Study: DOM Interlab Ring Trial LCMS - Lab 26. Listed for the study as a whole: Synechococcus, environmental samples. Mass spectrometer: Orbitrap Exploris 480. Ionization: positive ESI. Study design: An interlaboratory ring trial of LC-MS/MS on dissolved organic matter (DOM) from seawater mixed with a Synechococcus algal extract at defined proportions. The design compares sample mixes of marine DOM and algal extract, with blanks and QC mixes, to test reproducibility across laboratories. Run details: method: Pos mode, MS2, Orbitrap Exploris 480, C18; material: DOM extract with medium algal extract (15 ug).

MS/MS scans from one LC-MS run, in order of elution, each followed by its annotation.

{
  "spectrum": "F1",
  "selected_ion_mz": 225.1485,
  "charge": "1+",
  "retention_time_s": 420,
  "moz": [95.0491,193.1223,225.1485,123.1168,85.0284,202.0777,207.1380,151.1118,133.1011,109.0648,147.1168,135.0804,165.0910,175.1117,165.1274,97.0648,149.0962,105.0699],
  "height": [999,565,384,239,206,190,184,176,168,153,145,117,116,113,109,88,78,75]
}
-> C13H21O3+; most likely C13H20O3 as [M+H]+. No structure assigned. Estimated probability 0.78.
Peak assignments: m/z 225.1485 C13H21O3+ precursor | m/z 207.1380 C13H19O2+ (loss of H2O) | m/z 193.1223 C12H17O2+ (loss of CH4O) | m/z 175.1117 C12H15O+ (loss of CH6O2) | m/z 165.1274 C11H17O+ (loss of C2H4O2) | m/z 165.0910 C10H13O2+ (loss of C3H8O) | m/z 151.1118 C10H15O+ (loss of C3H6O2) | m/z 149.0962 C10H13O+ (loss of C3H8O2) | m/z 147.1168 C11H15+ (loss of C2H6O3) | m/z 135.0804 C9H11O+ (loss of C4H10O2) | m/z 133.1011 C10H13+ (loss of C3H8O3) | m/z 123.1168 C9H15+ (loss of C4H6O3) | m/z 109.0648 C7H9O+ (loss of C6H12O2) | m/z 105.0699 C8H9+ (loss of C5H12O3) | m/z 97.0648 C6H9O+ (loss of C7H12O2) | m/z 95.0491 C6H7O+ (loss of C7H14O2) | m/z 85.0284 C4H5O2+ (loss of C9H16O)

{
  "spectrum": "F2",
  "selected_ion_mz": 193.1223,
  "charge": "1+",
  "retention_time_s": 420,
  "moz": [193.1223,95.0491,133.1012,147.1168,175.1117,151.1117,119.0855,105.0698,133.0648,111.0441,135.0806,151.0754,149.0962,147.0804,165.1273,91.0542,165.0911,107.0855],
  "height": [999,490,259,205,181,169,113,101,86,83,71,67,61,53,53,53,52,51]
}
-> Ion formula C12H17O2+; adduct and structure open. Estimated probability 1.00.
Peak assignments: m/z 193.1223 C12H17O2+ precursor | m/z 175.1117 C12H15O+ (loss of H2O) | m/z 165.1273 C11H17O+ (loss of CO) | m/z 165.0911 C10H13O2+ (loss of C2H4) | m/z 151.1117 C10H15O+ (loss of C2H2O) | m/z 151.0754 C9H11O2+ (loss of C3H6) | m/z 149.0962 C10H13O+ (loss of C2H4O) | m/z 147.1168 C11H15+ (loss of CH2O2) | m/z 147.0804 C10H11O+ (loss of C2H6O) | m/z 135.0806 C9H11O+ (loss of C3H6O) | m/z 133.1012 C10H13+ (loss of C2H4O2) | m/z 133.0648 C9H9O+ (loss of C3H8O) | m/z 119.0855 C9H11+ (loss of C3H6O2) | m/z 111.0441 C6H7O2+ (loss of C6H10) | m/z 107.0855 C8H11+ (loss of C4H6O2) | m/z 105.0698 C8H9+ (loss of C4H8O2) | m/z 95.0491 C6H7O+ (loss of C6H10O) | m/z 91.0542 C7H7+ (loss of C5H10O2)

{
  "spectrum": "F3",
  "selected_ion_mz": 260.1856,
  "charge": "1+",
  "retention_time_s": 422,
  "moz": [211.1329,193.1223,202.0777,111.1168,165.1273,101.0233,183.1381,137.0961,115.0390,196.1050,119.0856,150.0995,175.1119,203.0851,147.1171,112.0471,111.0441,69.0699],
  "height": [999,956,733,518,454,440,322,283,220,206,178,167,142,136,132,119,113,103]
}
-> C13H26NO4+; most likely C13H22O4 as [M+NH4]+. No structure assigned. Estimated probability 0.97.
Peak assignments: m/z 211.1329 C12H19O3+ (loss of CH7NO) | m/z 193.1223 C12H17O2+ (loss of CH9NO2) | m/z 183.1381 C11H19O2+ (loss of C2H7NO2) | m/z 175.1119 C12H15O+ (loss of CH11NO3) | m/z 165.1273 C11H17O+ (loss of C2H9NO3) | m/z 147.1171 C11H15+ (loss of C2H11NO4) | m/z 137.0961 C9H13O+ (loss of C4H13NO3) | m/z 119.0856 C9H11+ (loss of C4H15NO4) | m/z 115.0390 C5H7O3+ (loss of C8H19NO) | m/z 111.1168 C8H15+ (loss of C5H11NO4) | m/z 111.0441 C6H7O2+ (loss of C7H19NO2) | m/z 101.0233 C4H5O3+ (loss of C9H21NO) | m/z 69.0699 C5H9+ (loss of C8H17NO4)

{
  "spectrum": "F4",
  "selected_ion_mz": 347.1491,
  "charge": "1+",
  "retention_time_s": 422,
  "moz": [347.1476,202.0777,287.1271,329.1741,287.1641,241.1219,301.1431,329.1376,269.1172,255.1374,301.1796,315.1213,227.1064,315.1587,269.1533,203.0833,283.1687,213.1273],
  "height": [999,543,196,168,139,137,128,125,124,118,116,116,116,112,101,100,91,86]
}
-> Ion formula C19H23O6+; adduct and structure open. Estimated probability 1.00.
Peak assignments: m/z 347.1476 C19H23O6+ precursor | m/z 329.1376 C19H21O5+ (loss of H2O) | m/z 301.1431 C18H21O4+ (loss of CH2O2) | m/z 287.1271 C17H19O4+ (loss of C2H4O2) | m/z 269.1533 C18H21O2+ (loss of CH2O4) | m/z 269.1172 C17H17O3+ (loss of C2H6O3) | m/z 255.1374 C17H19O2+ (loss of C2H4O4) | m/z 241.1219 C16H17O2+ (loss of C3H6O4) | m/z 227.1064 C15H15O2+ (loss of C4H8O4) | m/z 213.1273 C15H17O+ (loss of C4H6O5)

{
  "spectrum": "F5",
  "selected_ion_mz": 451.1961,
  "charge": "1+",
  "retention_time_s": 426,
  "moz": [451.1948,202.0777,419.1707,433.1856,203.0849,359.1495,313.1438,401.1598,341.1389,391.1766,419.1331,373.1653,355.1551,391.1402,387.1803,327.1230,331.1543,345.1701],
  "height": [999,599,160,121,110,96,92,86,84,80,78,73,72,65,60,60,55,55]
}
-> Ion formula C23H31O9+; adduct and structure open. Estimated probability 0.97.
Peak assignments: m/z 451.1948 C23H31O9+ precursor | m/z 433.1856 C23H29O8+ (loss of H2O) | m/z 419.1707 C22H27O8+ (loss of CH4O) | m/z 401.1598 C22H25O7+ (loss of CH6O2) | m/z 387.1803 C22H27O6+ (loss of CH2O2 + H2O) | m/z 373.1653 C21H25O6+ (loss of C2H6O3) | m/z 359.1495 C20H23O6+ (loss of C3H8O3) | m/z 345.1701 C20H25O5+ (loss of C3H6O4) | m/z 341.1389 C20H21O5+ (loss of C3H10O4) | m/z 331.1543 C19H23O5+ (loss of C4H8O4) | m/z 313.1438 C19H21O4+ (loss of C4H10O5)

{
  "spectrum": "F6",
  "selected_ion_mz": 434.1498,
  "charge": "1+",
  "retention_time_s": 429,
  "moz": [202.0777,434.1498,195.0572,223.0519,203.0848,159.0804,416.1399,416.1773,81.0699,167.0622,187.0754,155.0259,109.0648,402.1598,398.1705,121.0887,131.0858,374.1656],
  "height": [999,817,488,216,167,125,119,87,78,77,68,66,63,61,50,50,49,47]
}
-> Ion C17H18F2N9O3+; neutral C17H17F2N9O3, RDBE 13; structure open.
Peak assignments: m/z 434.1498 C17H18F2N9O3+ precursor | m/z 416.1399 C17H16F2N9O2+ (loss of H2O) | m/z 223.0519 C10H8FN2O3+ | m/z 109.0648 C7H9O+ | m/z 81.0699 C6H9+

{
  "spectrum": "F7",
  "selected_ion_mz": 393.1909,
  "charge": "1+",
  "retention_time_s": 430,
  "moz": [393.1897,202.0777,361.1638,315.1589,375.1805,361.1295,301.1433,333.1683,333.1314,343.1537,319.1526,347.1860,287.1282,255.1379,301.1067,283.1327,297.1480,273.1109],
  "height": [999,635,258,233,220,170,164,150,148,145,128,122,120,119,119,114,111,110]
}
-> C21H29O7+; most likely C21H28O7 as [M+H]+. No structure assigned. Estimated probability 0.75.
Peak assignments: m/z 393.1897 C21H29O7+ precursor | m/z 375.1805 C21H27O6+ (loss of H2O) | m/z 361.1638 C20H25O6+ (loss of CH4O) | m/z 347.1860 C20H27O5+ (loss of CH2O2) | m/z 343.1537 C20H23O5+ (loss of CH6O2) | m/z 315.1589 C19H23O4+ (loss of C2H6O3) | m/z 301.1433 C18H21O4+ (loss of C3H8O3) | m/z 297.1480 C19H21O3+ (loss of C2H8O4) | m/z 287.1282 C17H19O4+ (loss of C4H10O3) | m/z 283.1327 C18H19O3+ (loss of C3H10O4) | m/z 255.1379 C17H19O2+ (loss of C4H10O5)

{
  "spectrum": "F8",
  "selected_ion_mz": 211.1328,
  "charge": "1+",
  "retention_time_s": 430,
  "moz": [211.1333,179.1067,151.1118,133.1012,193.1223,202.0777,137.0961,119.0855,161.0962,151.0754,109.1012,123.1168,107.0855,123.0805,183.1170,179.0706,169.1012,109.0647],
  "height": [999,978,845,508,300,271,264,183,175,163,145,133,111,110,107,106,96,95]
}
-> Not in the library, but it fragments like Methyl jasmonate (CCC=CCC1C(=O)CCC1CC(=O)OC) offset by -14.0157 = -CH2. So [M+H]+ of C12H18O3. Reads as one CH2 fewer (demethylated form or lower homolog). The link is tentative.
Peak assignments: m/z 211.1333 C12H19O3+ precursor | m/z 193.1223 C12H17O2+ (loss of H2O) | m/z 179.1067 C11H15O2+ (loss of CH4O) | m/z 161.0962 C11H13O+ (loss of CH6O2) | m/z 151.1118 C10H15O+ (loss of C2H4O2) | m/z 151.0754 C9H11O2+ (loss of C3H8O) | m/z 137.0961 C9H13O+ (loss of C3H6O2) | m/z 133.1012 C10H13+ (loss of C2H6O3) | m/z 123.1168 C9H15+ (loss of C3H4O3) | m/z 123.0805 C8H11O+ (loss of C4H8O2) | m/z 119.0855 C9H11+ (loss of C3H8O3) | m/z 109.1012 C8H13+ (loss of C4H6O3) | m/z 109.0647 C7H9O+ (loss of C5H10O2) | m/z 107.0855 C8H11+ (loss of C4H8O3)

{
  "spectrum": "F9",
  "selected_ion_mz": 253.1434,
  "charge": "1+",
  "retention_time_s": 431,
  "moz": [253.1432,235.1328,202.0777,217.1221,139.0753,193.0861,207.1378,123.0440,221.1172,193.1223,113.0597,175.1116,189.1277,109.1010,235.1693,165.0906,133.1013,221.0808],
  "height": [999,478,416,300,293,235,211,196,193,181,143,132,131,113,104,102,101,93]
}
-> Ion formula C14H21O4+; adduct and structure open. Estimated probability 1.00.
Peak assignments: m/z 253.1432 C14H21O4+ precursor | m/z 235.1328 C14H19O3+ (loss of H2O) | m/z 221.1172 C13H17O3+ (loss of CH4O) | m/z 217.1221 C14H17O2+ (loss of 2 H2O) | m/z 207.1378 C13H19O2+ (loss of CH2O2) | m/z 193.1223 C12H17O2+ (loss of C2H4O2) | m/z 193.0861 C11H13O3+ (loss of C3H8O) | m/z 189.1277 C13H17O+ (loss of CH2O2 + H2O) | m/z 175.1116 C12H15O+ (loss of C2H6O3) | m/z 165.0906 C10H13O2+ (loss of C4H8O2) | m/z 139.0753 C8H11O2+ (loss of C6H10O2) | m/z 133.1013 C10H13+ (loss of C4H8O4) | m/z 123.0440 C7H7O2+ (loss of C7H14O2) | m/z 113.0597 C6H9O2+ (loss of C8H12O2) | m/z 109.1010 C8H13+ (loss of C6H8O4)

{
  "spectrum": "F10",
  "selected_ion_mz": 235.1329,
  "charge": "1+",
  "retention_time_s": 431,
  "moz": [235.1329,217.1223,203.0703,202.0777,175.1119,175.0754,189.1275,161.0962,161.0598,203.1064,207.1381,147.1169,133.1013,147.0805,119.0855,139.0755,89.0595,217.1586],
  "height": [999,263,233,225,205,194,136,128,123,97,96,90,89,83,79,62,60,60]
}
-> Ion formula C14H19O3+; adduct and structure open. Estimated probability 0.99. Possibly an in-source product of F9.
Peak assignments: m/z 235.1329 C14H19O3+ precursor | m/z 217.1223 C14H17O2+ (loss of H2O) | m/z 207.1381 C13H19O2+ (loss of CO) | m/z 203.1064 C13H15O2+ (loss of CH4O) | m/z 189.1275 C13H17O+ (loss of CH2O2) | m/z 175.1119 C12H15O+ (loss of C2H4O2) | m/z 175.0754 C11H11O2+ (loss of C3H8O) | m/z 161.0962 C11H13O+ (loss of C3H6O2) | m/z 161.0598 C10H9O2+ (loss of C4H10O) | m/z 147.1169 C11H15+ (loss of C3H4O3) | m/z 147.0805 C10H11O+ (loss of C4H8O2) | m/z 139.0755 C8H11O2+ (loss of C6H8O) | m/z 133.1013 C10H13+ (loss of C4H6O3) | m/z 119.0855 C9H11+ (loss of C5H8O3)

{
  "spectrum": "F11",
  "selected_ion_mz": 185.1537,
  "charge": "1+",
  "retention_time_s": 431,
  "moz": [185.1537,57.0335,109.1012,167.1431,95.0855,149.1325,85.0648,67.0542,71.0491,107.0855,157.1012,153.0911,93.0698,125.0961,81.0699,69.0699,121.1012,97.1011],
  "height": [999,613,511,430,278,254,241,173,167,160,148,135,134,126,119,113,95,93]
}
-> C11H21O2+; most likely C11H20O2 as [M+H]+. No structure assigned. Estimated probability 0.91.
Peak assignments: m/z 185.1537 C11H21O2+ precursor | m/z 167.1431 C11H19O+ (loss of H2O) | m/z 149.1325 C11H17+ (loss of 2 H2O) | m/z 125.0961 C8H13O+ (loss of C3H8O) | m/z 121.1012 C9H13+ (loss of C2H8O2) | m/z 109.1012 C8H13+ (loss of C3H8O2) | m/z 107.0855 C8H11+ (loss of C3H10O2) | m/z 97.1011 C7H13+ (loss of C4H8O2) | m/z 95.0855 C7H11+ (loss of C4H10O2) | m/z 93.0698 C7H9+ (loss of C4H12O2) | m/z 85.0648 C5H9O+ (loss of C6H12O) | m/z 81.0699 C6H9+ (loss of C5H12O2) | m/z 71.0491 C4H7O+ (loss of C7H14O) | m/z 69.0699 C5H9+ (loss of C6H12O2) | m/z 67.0542 C5H7+ (loss of C6H14O2) | m/z 57.0335 C3H5O+ (loss of C8H16O)

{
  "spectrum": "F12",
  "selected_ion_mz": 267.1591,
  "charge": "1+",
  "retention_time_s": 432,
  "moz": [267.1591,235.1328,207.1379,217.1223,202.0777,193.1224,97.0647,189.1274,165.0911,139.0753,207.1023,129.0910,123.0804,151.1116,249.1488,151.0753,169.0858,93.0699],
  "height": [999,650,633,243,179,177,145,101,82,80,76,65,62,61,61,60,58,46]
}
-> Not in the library, but it fragments like Methyl jasmonate (CCC=CCC1C(=O)CCC1CC(=O)OC) offset by +42.0106 = +C2H2O. Ion C15H23O4+, neutral C15H22O4. The scaffold is a hypothesis.
Peak assignments: m/z 267.1591 C15H23O4+ precursor | m/z 249.1488 C15H21O3+ (loss of H2O) | m/z 235.1328 C14H19O3+ (loss of CH4O) | m/z 217.1223 C14H17O2+ (loss of CH6O2) | m/z 207.1379 C13H19O2+ (loss of C2H4O2) | m/z 207.1023 C12H15O3+ (loss of C3H8O) | m/z 193.1224 C12H17O2+ (loss of C3H6O2) | m/z 189.1274 C13H17O+ (loss of C2H6O3) | m/z 169.0858 C9H13O3+ (loss of C6H10O) | m/z 165.0911 C10H13O2+ (loss of C5H10O2) | m/z 151.1116 C10H15O+ (loss of C5H8O3) | m/z 151.0753 C9H11O2+ (loss of C6H12O2) | m/z 139.0753 C8H11O2+ (loss of C7H12O2) | m/z 123.0804 C8H11O+ (loss of C7H12O3) | m/z 97.0647 C6H9O+ (loss of C9H14O3) | m/z 93.0699 C7H9+ (loss of C8H14O4)

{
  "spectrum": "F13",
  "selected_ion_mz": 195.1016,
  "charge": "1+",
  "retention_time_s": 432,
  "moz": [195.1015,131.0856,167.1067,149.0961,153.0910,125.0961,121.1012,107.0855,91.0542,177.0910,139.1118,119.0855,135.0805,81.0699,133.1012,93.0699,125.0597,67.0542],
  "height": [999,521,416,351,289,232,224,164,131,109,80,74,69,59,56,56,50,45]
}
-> Ion formula C11H15O3+; adduct and structure open. Estimated probability 1.00.
Peak assignments: m/z 195.1015 C11H15O3+ precursor | m/z 177.0910 C11H13O2+ (loss of H2O) | m/z 167.1067 C10H15O2+ (loss of CO) | m/z 153.0910 C9H13O2+ (loss of C2H2O) | m/z 149.0961 C10H13O+ (loss of CH2O2) | m/z 139.1118 C9H15O+ (loss of C2O2) | m/z 135.0805 C9H11O+ (loss of C2H4O2) | m/z 133.1012 C10H13+ (loss of CH2O3) | m/z 131.0856 C10H11+ (loss of CH2O2 + H2O) | m/z 125.0961 C8H13O+ (loss of C3H2O2) | m/z 125.0597 C7H9O2+ (loss of C4H6O) | m/z 121.1012 C9H13+ (loss of C2H2O3) | m/z 119.0855 C9H11+ (loss of C2H4O3) | m/z 107.0855 C8H11+ (loss of C3H4O3) | m/z 93.0699 C7H9+ (loss of C4H6O3) | m/z 91.0542 C7H7+ (loss of C4H8O3) | m/z 81.0699 C6H9+ (loss of C5H6O3) | m/z 67.0542 C5H7+ (loss of C6H8O3)

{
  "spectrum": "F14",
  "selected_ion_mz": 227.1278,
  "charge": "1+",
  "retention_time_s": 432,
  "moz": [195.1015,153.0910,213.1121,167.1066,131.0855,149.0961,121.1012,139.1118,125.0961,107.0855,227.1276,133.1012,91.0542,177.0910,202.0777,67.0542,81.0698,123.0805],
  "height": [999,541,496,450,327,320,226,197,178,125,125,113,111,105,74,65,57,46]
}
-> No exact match. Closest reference: Methyl jasmonate, CCC=CCC1C(=O)CCC1CC(=O)OC ([M+H]+ 225.1485), shifted by +1.9793 (+O -CH2). So [M+H]+ of C12H18O4. The link is tentative.
Peak assignments: m/z 227.1276 C12H19O4+ precursor | m/z 195.1015 C11H15O3+ (loss of CH4O) | m/z 177.0910 C11H13O2+ (loss of CH6O2) | m/z 167.1066 C10H15O2+ (loss of C2H4O2) | m/z 153.0910 C9H13O2+ (loss of C3H6O2) | m/z 149.0961 C10H13O+ (loss of C2H6O3) | m/z 133.1012 C10H13+ (loss of C2H6O4) | m/z 131.0855 C10H11+ (loss of C2H8O4) | m/z 125.0961 C8H13O+ (loss of C4H6O3) | m/z 123.0805 C8H11O+ (loss of C4H8O3) | m/z 121.1012 C9H13+ (loss of C3H6O4) | m/z 107.0855 C8H11+ (loss of C4H8O4) | m/z 91.0542 C7H7+ (loss of C5H12O4) | m/z 81.0698 C6H9+ (loss of C6H10O4) | m/z 67.0542 C5H7+ (loss of C7H12O4)

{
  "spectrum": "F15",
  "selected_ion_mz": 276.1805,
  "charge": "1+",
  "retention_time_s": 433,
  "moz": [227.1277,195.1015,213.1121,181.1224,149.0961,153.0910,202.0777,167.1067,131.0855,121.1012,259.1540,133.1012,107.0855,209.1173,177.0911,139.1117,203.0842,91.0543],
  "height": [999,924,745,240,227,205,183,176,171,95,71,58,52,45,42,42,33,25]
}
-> C13H26NO5+; most likely C13H22O5 as [M+NH4]+. No structure assigned. Estimated probability 0.96.
Ranked candidates for C13H22O5 [M+NH4]+: dimethyl 4-oxoundecanedioate, COC(=O)CCCCCCC(=O)CCC(=O)OC, p=0.43 | dimethyl 6-oxoundecanedioate, COC(=O)CCCCC(=O)CCCCC(=O)OC, p=0.09 | dimethyl 5-oxoundecanedioate, COC(=O)CCCCCC(=O)CCCC(=O)OC, p=0.06 | dimethyl 2-(4-oxobutyl)heptanedioate, COC(=O)CCCCC(CCCC=O)C(=O)OC, p=0.06 | other, p=0.36
Peak assignments: m/z 259.1540 C13H23O5+ (loss of NH3) | m/z 227.1277 C12H19O4+ (loss of CH7NO) | m/z 213.1121 C11H17O4+ (loss of C2H9NO) | m/z 209.1173 C12H17O3+ (loss of CH9NO2) | m/z 195.1015 C11H15O3+ (loss of C2H11NO2) | m/z 181.1224 C11H17O2+ (loss of C2H9NO3) | m/z 177.0911 C11H13O2+ (loss of C2H13NO3) | m/z 167.1067 C10H15O2+ (loss of C3H11NO3) | m/z 149.0961 C10H13O+ (loss of C3H13NO4) | m/z 139.1117 C9H15O+ (loss of C4H11NO4) | m/z 133.1012 C10H13+ (loss of C3H13NO5) | m/z 131.0855 C10H11+ (loss of C3H15NO5) | m/z 121.1012 C9H13+ (loss of C4H13NO5) | m/z 107.0855 C8H11+ (loss of C5H15NO5)

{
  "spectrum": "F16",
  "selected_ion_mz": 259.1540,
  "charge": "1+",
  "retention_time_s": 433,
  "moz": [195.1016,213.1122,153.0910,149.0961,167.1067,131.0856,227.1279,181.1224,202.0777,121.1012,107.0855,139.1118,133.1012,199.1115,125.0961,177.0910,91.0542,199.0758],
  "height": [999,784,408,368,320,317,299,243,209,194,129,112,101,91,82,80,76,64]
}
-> C13H23O5+; most likely C13H22O5 as [M+H]+. No structure assigned. Estimated probability 0.99.
Peak assignments: m/z 227.1279 C12H19O4+ (loss of CH4O) | m/z 213.1122 C11H17O4+ (loss of C2H6O) | m/z 195.1016 C11H15O3+ (loss of C2H8O2) | m/z 181.1224 C11H17O2+ (loss of C2H6O3) | m/z 177.0910 C11H13O2+ (loss of C2H10O3) | m/z 167.1067 C10H15O2+ (loss of C3H8O3) | m/z 153.0910 C9H13O2+ (loss of C4H10O3) | m/z 149.0961 C10H13O+ (loss of C3H10O4) | m/z 139.1118 C9H15O+ (loss of C4H8O4) | m/z 133.1012 C10H13+ (loss of C3H10O5) | m/z 131.0856 C10H11+ (loss of C3H12O5) | m/z 125.0961 C8H13O+ (loss of C5H10O4) | m/z 121.1012 C9H13+ (loss of C4H10O5) | m/z 107.0855 C8H11+ (loss of C5H12O5) | m/z 91.0542 C7H7+ (loss of C6H16O5)

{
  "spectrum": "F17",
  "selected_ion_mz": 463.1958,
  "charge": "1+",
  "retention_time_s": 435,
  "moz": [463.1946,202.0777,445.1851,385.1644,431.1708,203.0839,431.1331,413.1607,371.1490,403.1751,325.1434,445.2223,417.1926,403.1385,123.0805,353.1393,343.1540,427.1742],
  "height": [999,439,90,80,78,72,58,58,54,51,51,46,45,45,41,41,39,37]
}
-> C24H31O9+; most likely C24H30O9 as [M+H]+. No structure assigned. Estimated probability 0.82.
Peak assignments: m/z 463.1946 C24H31O9+ precursor | m/z 445.1851 C24H29O8+ (loss of H2O) | m/z 431.1708 C23H27O8+ (loss of CH4O) | m/z 427.1742 C24H27O7+ (loss of 2 H2O) | m/z 403.1751 C22H27O7+ (loss of C2H4O2) | m/z 403.1385 C21H23O8+ (loss of C3H8O) | m/z 385.1644 C22H25O6+ (loss of C2H6O3) | m/z 371.1490 C21H23O6+ (loss of C3H8O3) | m/z 353.1393 C21H21O5+ (loss of C3H10O4) | m/z 343.1540 C20H23O5+ (loss of C4H8O4) | m/z 325.1434 C20H21O4+ (loss of C4H10O5) | m/z 123.0805 C8H11O+

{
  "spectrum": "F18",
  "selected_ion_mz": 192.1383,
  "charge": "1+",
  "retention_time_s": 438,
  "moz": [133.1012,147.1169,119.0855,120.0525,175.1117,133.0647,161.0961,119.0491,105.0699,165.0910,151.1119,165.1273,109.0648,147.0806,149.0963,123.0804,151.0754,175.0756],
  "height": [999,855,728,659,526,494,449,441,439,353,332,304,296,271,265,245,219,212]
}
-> Ion formula C12H18NO+; adduct and structure open. Estimated probability 1.00.
Peak assignments: m/z 175.1117 C12H15O+ (loss of NH3) | m/z 165.1273 C11H17O+ (loss of HCN) | m/z 161.0961 C11H13O+ (loss of CH5N) | m/z 151.1119 C10H15O+ (loss of C2H3N) | m/z 149.0963 C10H13O+ (loss of C2H5N) | m/z 147.1169 C11H15+ (loss of CH3NO) | m/z 147.0806 C10H11O+ (loss of C2H7N) | m/z 133.1012 C10H13+ (loss of C2H5NO) | m/z 133.0647 C9H9O+ (loss of C3H9N) | m/z 123.0804 C8H11O+ (loss of C4H7N) | m/z 119.0855 C9H11+ (loss of C3H7NO) | m/z 119.0491 C8H7O+ (loss of C4H11N) | m/z 109.0648 C7H9O+ (loss of C5H9N) | m/z 105.0699 C8H9+ (loss of C4H9NO)

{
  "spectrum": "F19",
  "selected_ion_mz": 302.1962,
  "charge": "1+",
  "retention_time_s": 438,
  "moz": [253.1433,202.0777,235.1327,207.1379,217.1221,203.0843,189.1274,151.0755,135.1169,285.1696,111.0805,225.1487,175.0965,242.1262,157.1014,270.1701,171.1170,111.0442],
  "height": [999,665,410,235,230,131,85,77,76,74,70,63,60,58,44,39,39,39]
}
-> C15H28NO5+; most likely C15H24O5 as [M+NH4]+. No structure assigned. Estimated probability 0.97.
Peak assignments: m/z 285.1696 C15H25O5+ (loss of NH3) | m/z 253.1433 C14H21O4+ (loss of CH7NO) | m/z 235.1327 C14H19O3+ (loss of CH9NO2) | m/z 225.1487 C13H21O3+ (loss of C2H7NO2) | m/z 217.1221 C14H17O2+ (loss of CH11NO3) | m/z 207.1379 C13H19O2+ (loss of C2H9NO3) | m/z 189.1274 C13H17O+ (loss of C2H11NO4) | m/z 175.0965 C8H15O4+ (loss of C7H13NO) | m/z 157.1014 C12H13+ (loss of C3H15NO5) | m/z 151.0755 C9H11O2+ (loss of C6H17NO3) | m/z 135.1169 C10H15+ (loss of C5H13NO5) | m/z 111.0805 C7H11O+ (loss of C8H17NO4)

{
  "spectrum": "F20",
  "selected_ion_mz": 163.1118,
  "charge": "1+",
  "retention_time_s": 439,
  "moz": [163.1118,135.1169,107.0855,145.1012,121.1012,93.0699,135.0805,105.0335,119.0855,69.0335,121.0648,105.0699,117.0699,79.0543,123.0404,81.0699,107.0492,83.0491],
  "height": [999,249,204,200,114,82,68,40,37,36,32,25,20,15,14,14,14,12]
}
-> Ion formula C11H15O+; adduct and structure open. Estimated probability 1.00.
Peak assignments: m/z 163.1118 C11H15O+ precursor | m/z 145.1012 C11H13+ (loss of H2O) | m/z 135.1169 C10H15+ (loss of CO) | m/z 135.0805 C9H11O+ (loss of C2H4) | m/z 121.1012 C9H13+ (loss of C2H2O) | m/z 121.0648 C8H9O+ (loss of C3H6) | m/z 119.0855 C9H11+ (loss of C2H4O) | m/z 117.0699 C9H9+ (loss of C2H6O) | m/z 107.0855 C8H11+ (loss of C3H4O) | m/z 107.0492 C7H7O+ (loss of C4H8) | m/z 105.0699 C8H9+ (loss of C3H6O) | m/z 105.0335 C7H5O+ (loss of C4H10) | m/z 93.0699 C7H9+ (loss of C4H6O) | m/z 83.0491 C5H7O+ (loss of C6H8) | m/z 81.0699 C6H9+ (loss of C5H6O) | m/z 79.0543 C6H7+ (loss of C5H8O) | m/z 69.0335 C4H5O+ (loss of C7H10)
